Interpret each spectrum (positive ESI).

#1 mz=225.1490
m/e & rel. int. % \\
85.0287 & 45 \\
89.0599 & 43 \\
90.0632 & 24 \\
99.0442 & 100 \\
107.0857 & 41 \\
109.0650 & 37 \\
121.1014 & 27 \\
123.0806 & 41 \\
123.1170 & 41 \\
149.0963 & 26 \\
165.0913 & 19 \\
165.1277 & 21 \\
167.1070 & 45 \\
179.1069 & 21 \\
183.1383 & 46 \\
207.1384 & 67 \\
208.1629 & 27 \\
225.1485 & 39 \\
The ion is C13H21O3+. Retention time: 315 s.

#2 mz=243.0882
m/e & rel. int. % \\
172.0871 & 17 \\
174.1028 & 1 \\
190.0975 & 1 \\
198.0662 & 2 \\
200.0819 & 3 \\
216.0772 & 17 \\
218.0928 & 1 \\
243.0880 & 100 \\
Assigned ions: 216.0772 C11H10N3O2+, 172.0871 C10H10N3+. Level 2: lumichrome | C12H10N4O2 | [M+H]+ | Cc1cc2nc3nc(O)nc(O)c3nc2cc1C. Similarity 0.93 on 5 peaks. Retention time: 317 s.

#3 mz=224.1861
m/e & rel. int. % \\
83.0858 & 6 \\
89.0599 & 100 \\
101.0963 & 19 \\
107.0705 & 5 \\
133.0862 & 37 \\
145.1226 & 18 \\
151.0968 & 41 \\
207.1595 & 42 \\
Peaks explained: 207.1595 C10H23O4+, 89.0599 C4H9O2+. [M+NH4]+ of C10H22O4: Triethylene glycol monobutyl ether, CCCCOCCOCCOCCO. Retention time: 317 s.
Candidates for C10H22O4 [M+NH4]+, with the chance of each: Triethylene glycol monobutyl ether, CCCCOCCOCCOCCO, p=96% | other, p=4%

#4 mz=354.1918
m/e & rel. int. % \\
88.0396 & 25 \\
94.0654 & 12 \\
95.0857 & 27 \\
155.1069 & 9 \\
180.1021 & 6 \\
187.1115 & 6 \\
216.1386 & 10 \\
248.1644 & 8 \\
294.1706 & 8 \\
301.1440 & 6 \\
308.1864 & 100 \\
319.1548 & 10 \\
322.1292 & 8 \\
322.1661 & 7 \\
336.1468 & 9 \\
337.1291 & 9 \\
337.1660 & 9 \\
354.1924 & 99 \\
Peaks explained: 308.1864 C17H26NO4+, 95.0857 C7H11+. Ion C18H28NO6+, likely [M+H]+ of C18H27NO6; structure open. Likely class: Carboxylic acids and derivatives. Retention time: 317 s.

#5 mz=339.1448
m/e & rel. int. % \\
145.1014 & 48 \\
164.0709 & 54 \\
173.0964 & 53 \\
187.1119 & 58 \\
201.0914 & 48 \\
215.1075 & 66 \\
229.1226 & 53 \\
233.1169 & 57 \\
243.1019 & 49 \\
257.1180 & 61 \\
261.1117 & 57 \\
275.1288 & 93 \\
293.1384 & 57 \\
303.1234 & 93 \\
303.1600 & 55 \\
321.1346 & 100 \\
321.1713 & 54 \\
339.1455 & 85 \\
Assigned ions: 321.1346 C17H21O6+, 303.1234 C17H19O5+, 275.1288 C16H19O4+, 215.1075 C14H15O2+. Ion C17H23O7+, likely [M+H]+ of C17H22O7; structure open. Retention time: 320 s.
Candidates for C17H22O7 [M+H]+, with the chance of each: Oidiodendrolide B, COC1OC(=O)CC2(O)C3(C)CCCC4(C)C(=O)OC(C43)C3OC132, p=8% | COC(=O)C1(C)CC2(O)C(=O)OC13CCC(C)C1(C)CC(=O)OC213, p=6% | other, p=86%

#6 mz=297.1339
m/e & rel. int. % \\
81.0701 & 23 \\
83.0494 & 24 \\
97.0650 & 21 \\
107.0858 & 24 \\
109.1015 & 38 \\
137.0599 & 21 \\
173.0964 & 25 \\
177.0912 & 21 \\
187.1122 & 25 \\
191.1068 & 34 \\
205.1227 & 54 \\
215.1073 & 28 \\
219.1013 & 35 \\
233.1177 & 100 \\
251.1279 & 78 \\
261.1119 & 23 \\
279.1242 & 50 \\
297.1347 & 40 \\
Fragments: 279.1242 C15H19O5+, 251.1279 C14H19O4+, 233.1177 C14H17O3+, 205.1227 C13H17O2+. Ion C15H21O6+, likely [M+H]+ of C15H20O6; structure open. Retention time: 320 s.

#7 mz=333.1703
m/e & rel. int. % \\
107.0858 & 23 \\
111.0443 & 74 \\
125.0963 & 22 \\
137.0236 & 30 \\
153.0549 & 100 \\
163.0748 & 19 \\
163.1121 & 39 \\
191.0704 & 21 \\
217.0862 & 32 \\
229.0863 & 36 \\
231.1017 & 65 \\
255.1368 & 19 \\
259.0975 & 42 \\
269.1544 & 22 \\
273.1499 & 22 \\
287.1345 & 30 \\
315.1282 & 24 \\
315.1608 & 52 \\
Fragment formulas: 231.1017 C14H15O3+, 153.0549 C8H9O3+, 111.0443 C6H7O2+. The ion is C19H25O5+. Retention time: 325 s.

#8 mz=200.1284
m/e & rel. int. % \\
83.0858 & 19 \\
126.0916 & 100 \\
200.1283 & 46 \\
Peaks explained: 126.0916 C7H12NO+, 83.0858 C6H11+. Ion C10H18NO3+, likely [M+H]+ of C10H17NO3; structure open. Retention time: 326 s.

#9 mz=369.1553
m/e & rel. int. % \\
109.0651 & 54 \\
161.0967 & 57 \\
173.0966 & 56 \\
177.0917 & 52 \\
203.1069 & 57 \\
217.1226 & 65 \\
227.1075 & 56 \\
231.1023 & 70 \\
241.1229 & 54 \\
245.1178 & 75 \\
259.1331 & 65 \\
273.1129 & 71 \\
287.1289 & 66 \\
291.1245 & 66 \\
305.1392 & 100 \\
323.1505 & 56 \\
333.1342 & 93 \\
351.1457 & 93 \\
Fragments: 333.1342 C18H21O6+, 305.1392 C17H21O5+, 273.1129 C16H17O4+, 245.1178 C15H17O3+. Ion C18H25O8+, likely [M+H]+ of C18H24O8; structure open. Retention time: 327 s.

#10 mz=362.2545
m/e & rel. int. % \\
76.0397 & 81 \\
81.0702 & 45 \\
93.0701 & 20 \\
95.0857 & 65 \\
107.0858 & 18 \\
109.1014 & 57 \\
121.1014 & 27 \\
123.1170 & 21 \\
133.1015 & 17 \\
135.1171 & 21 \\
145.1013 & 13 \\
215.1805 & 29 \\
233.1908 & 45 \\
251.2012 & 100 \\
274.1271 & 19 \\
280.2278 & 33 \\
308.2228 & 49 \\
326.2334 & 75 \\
Fragments: 326.2334 C18H32NO4+, 251.2012 C16H27O2+, 76.0397 C2H6NO2+. Ion C18H36NO6+, likely [M+H]+ of C18H35NO6; structure open. Retention time: 327 s.
Candidates for C18H35NO6 [M+H]+, with the chance of each: O=C(O)CNC(=O)CCCCCCCC(O)C(O)CCCCCCO (in silico), p=16% | other, p=84%

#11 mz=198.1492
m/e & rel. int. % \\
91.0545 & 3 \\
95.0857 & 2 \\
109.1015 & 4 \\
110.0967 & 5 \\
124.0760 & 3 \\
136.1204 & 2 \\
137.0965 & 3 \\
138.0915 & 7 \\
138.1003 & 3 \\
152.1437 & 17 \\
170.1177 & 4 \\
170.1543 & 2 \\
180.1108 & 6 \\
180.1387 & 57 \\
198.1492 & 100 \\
The ion is C11H20NO2+. Retention time: 332 s.

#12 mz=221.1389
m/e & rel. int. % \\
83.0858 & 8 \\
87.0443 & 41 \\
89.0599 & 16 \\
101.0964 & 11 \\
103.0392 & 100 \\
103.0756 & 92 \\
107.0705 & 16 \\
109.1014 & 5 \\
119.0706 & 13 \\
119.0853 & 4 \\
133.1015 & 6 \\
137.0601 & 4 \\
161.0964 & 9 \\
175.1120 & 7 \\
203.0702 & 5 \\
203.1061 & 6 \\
Assigned ions: 119.0706 C5H11O3+, 107.0705 C4H11O3+, 103.0756 C5H11O2+, 103.0392 C4H7O3+, 89.0599 C4H9O2+, 87.0443 C4H7O2+. Ion C10H21O5+, likely [M+H]+ of C10H20O5; structure open. Retention time: 333 s.
Candidates for C10H20O5 [M+H]+, with the chance of each: 2-[2-(2-butoxyethoxy)ethoxy]acetic acid, CCCCOCCOCCOCC(=O)O, p=34% | other, p=66%

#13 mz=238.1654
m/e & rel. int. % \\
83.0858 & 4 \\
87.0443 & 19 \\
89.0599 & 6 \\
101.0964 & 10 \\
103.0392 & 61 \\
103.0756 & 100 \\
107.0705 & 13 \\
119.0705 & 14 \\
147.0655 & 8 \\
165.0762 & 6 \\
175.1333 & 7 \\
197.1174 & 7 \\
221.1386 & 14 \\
Fragments: 221.1386 C10H21O5+, 119.0705 C5H11O3+, 107.0705 C4H11O3+, 103.0756 C5H11O2+, 103.0392 C4H7O3+, 87.0443 C4H7O2+. The ion is C10H24NO5+. Retention time: 333 s.

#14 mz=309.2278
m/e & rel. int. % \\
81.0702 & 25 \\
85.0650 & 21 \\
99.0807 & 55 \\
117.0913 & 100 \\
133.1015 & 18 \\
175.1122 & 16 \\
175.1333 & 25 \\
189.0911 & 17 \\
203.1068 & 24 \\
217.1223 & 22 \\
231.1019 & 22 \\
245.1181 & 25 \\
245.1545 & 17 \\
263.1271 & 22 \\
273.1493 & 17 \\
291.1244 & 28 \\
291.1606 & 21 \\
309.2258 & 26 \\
Fragments: 117.0913 C6H13O2+, 99.0807 C6H11O+. Ion C15H33O6+, likely [M+H]+ of C15H32O6; structure open. Retention time: 334 s.

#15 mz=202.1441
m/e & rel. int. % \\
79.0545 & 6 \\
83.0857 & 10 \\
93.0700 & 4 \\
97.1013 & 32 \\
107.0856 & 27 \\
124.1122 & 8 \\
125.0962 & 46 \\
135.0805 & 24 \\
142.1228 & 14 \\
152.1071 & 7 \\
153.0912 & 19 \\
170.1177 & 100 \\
Fragments: 170.1177 C9H16NO2+, 125.0962 C8H13O+. The ion is C10H20NO3+. Likely class: Fatty Acyls. Retention time: 335 s.

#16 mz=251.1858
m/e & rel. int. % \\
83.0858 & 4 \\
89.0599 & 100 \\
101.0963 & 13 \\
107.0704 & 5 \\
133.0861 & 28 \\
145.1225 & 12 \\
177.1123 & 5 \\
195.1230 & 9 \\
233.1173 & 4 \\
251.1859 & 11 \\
Main product ions: 133.0861 C6H13O3+, 89.0599 C4H9O2+. Tetraethyleneglycol monobutyl ether, C12H26O5, [M+H]+, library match (level 2). SMILES CCCCOCCOCCOCCOCCO. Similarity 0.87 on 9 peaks. Retention time: 336 s.

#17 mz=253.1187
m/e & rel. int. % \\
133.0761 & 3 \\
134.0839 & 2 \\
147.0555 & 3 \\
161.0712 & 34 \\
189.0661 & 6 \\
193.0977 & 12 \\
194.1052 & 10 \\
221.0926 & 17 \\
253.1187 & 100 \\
The ion is C12H17N2O4+. Retention time: 337 s.

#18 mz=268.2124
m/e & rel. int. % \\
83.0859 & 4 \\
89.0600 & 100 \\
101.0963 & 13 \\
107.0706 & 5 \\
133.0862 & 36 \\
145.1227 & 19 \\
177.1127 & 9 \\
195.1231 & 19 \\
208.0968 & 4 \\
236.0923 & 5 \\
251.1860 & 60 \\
Fragments: 251.1860 C12H27O5+, 145.1227 C8H17O2+, 133.0862 C6H13O3+, 89.0600 C4H9O2+. [M+NH4]+ of C12H26O5: Tetraethyleneglycol monobutyl ether, CCCCOCCOCCOCCOCCO. Retention time: 337 s.
Candidates for C12H26O5 [M+NH4]+, with the chance of each: Tetraethyleneglycol monobutyl ether, CCCCOCCOCCOCCOCCO, p=91% | other, p=9%

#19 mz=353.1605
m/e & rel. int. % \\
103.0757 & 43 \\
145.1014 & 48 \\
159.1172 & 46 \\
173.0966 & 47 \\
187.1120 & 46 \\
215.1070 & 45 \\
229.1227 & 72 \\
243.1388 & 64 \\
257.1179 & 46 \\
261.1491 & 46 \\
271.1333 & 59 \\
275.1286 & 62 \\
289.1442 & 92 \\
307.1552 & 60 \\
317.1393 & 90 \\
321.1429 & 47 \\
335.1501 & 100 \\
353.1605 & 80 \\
Assigned ions: 335.1501 C18H23O6+, 317.1393 C18H21O5+, 289.1442 C17H21O4+, 275.1286 C16H19O4+, 243.1388 C16H19O2+, 229.1227 C15H17O2+. The ion is C18H25O7+. Retention time: 337 s.

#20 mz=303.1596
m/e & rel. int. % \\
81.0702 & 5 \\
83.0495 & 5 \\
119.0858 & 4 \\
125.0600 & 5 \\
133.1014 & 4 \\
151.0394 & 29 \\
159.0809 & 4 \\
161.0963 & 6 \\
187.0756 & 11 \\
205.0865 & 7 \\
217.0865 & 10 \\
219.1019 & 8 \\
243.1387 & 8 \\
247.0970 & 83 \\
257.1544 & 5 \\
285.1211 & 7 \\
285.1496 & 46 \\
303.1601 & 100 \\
Assigned ions: 285.1496 C18H21O3+, 247.0970 C14H15O4+, 243.1387 C16H19O2+, 217.0865 C13H13O3+, 187.0756 C12H11O2+, 151.0394 C8H7O3+. The ion is C18H23O4+. Retention time: 338 s.

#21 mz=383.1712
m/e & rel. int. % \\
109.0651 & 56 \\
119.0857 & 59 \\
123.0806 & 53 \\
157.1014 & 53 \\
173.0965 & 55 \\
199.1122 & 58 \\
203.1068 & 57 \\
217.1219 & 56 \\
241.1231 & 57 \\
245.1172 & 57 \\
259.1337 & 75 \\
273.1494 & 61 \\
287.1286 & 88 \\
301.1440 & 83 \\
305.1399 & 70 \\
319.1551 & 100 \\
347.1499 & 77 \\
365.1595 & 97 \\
Ion C19H27O8+, likely [M+H]+ of C19H26O8; structure open. Retention time: 340 s.

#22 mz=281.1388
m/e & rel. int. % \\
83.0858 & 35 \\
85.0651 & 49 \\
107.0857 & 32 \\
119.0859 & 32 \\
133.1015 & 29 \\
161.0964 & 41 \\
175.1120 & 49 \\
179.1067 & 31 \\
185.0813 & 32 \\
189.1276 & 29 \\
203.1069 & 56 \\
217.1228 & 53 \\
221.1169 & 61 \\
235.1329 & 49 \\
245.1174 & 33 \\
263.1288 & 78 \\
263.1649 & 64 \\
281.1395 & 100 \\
The ion is C15H21O5+. Retention time: 349 s.

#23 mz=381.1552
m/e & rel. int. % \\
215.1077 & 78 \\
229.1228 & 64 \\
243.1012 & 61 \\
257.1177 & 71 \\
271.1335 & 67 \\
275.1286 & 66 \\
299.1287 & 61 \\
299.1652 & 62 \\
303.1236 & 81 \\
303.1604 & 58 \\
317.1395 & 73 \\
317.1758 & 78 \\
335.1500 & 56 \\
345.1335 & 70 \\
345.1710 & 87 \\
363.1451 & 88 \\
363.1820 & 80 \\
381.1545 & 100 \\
Fragments: 363.1451 C19H23O7+, 303.1236 C17H19O5+. Ion C19H25O8+, likely [M+H]+ of C19H24O8; structure open. Retention time: 350 s.

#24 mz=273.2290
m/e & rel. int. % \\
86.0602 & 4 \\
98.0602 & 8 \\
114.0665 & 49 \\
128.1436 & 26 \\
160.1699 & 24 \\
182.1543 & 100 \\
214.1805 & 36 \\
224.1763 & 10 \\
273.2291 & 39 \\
Ion C13H29N4O2+, likely [M+H]+ of C13H28N4O2; structure open. Retention time: 350 s.

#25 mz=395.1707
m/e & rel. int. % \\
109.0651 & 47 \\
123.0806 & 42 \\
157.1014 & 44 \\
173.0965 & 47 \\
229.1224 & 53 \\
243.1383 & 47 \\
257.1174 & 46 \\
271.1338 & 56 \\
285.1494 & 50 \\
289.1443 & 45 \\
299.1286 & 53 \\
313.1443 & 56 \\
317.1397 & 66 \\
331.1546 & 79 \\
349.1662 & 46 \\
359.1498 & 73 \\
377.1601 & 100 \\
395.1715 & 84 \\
Main product ions: 377.1601 C20H25O7+, 331.1546 C19H23O5+. The ion is C20H27O8+. Retention time: 351 s.

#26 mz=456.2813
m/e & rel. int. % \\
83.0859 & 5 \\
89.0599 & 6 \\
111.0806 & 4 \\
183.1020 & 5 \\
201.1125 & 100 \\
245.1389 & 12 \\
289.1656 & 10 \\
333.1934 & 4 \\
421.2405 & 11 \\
Peaks explained: 245.1389 C12H21O5+, 201.1125 C10H17O4+, 89.0599 C4H9O2+. Ion C20H42NO10+, likely [M+NH4]+ of C20H38O10; structure open. Retention time: 352 s.
Candidates for C20H38O10 [M+NH4]+, with the chance of each: O=C(O)CCCCCCC(=O)OCCOCCOCCOCCOCCOCCO (in silico), p=18% | other, p=82%

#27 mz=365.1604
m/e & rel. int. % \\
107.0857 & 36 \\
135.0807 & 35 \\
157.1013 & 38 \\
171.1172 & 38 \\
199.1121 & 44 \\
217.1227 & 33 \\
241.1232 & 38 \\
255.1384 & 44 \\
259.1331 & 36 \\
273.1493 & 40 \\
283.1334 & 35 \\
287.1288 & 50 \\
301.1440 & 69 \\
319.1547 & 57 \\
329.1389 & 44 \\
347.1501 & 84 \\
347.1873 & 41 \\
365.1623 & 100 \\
Fragment formulas: 347.1501 C19H23O6+, 319.1547 C18H23O5+, 301.1440 C18H21O4+, 287.1288 C17H19O4+. Ion C19H25O7+, likely [M+H]+ of C19H24O7; structure open. Retention time: 353 s.

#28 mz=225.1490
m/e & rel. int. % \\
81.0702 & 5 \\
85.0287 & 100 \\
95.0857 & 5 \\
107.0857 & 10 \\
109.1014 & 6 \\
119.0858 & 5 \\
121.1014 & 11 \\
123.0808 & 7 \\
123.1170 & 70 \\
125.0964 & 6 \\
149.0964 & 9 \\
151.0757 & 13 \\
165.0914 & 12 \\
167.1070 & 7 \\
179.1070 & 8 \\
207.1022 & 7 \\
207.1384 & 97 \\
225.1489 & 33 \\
Fragments: 207.1384 C13H19O2+, 151.0757 C9H11O2+, 123.1170 C9H15+, 85.0287 C4H5O2+. Ion C13H21O3+, likely [M+H]+ of C13H20O3; structure open. Retention time: 354 s.

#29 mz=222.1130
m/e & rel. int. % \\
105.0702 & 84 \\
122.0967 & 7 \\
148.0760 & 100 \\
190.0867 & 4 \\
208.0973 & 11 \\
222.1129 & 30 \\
Fragment formulas: 208.0973 C11H14NO3+, 190.0867 C11H12NO2+, 148.0760 C9H10NO+, 122.0967 C8H12N+, 105.0702 C8H9+. Ion C12H16NO3+, likely [M+H]+ of C12H15NO3; structure open. Retention time: 354 s.
Candidates for C12H15NO3 [M+H]+, with the chance of each: methyl 3-oxo-3-(2-phenylethylamino)propanoate, COC(=O)CC(=O)NCCc1ccccc1, p=18% | O=C(O)CCC(=O)NCCc1ccccc1, p=4% | other, p=78%

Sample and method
Source given for the study: environmental samples
MS platform: Q Exactive
Study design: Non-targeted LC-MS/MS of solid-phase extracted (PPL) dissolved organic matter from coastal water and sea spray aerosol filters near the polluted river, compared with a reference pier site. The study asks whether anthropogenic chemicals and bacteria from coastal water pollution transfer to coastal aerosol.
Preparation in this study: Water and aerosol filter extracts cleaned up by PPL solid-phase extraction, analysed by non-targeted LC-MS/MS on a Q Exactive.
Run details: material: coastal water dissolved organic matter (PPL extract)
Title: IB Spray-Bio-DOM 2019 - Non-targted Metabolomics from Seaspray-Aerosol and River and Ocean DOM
